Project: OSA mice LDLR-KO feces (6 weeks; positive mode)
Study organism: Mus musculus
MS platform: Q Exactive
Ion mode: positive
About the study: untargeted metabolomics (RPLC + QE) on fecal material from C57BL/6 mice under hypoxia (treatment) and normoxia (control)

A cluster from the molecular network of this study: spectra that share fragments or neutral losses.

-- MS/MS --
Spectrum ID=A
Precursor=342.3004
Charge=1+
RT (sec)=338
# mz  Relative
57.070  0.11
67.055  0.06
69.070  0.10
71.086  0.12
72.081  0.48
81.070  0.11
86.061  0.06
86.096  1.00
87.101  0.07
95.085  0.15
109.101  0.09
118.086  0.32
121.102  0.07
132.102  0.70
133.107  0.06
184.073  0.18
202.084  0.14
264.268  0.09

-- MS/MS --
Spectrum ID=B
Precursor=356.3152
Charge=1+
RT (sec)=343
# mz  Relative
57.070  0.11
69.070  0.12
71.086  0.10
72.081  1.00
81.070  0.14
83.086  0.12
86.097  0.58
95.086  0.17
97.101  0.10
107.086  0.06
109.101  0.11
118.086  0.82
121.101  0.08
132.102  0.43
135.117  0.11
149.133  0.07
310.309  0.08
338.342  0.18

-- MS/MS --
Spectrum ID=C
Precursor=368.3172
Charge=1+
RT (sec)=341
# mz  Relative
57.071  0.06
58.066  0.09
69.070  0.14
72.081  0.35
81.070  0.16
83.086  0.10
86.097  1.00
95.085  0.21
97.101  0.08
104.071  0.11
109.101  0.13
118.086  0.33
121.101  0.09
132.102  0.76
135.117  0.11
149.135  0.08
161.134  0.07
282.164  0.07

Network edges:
A to C: +26.017, +C2H2
B to C: +12.002, +C

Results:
C: [M+H]+ of C22H41NO3. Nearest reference: FA 16:1 amide of leucine; the fit is partial.
A: [M+H]+ of C20H39NO3. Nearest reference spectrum Leu-C14:0, CCCCCCCCCCCCCC(=O)NC(CC(C)C)C(=O)O; the fit is partial, so an isomer is as likely. Chain isomers are possible.
B: Ion C21H42NO3+, likely [M+H]+ of C21H41NO3; structure open. Class: Carboxylic acids and derivatives.
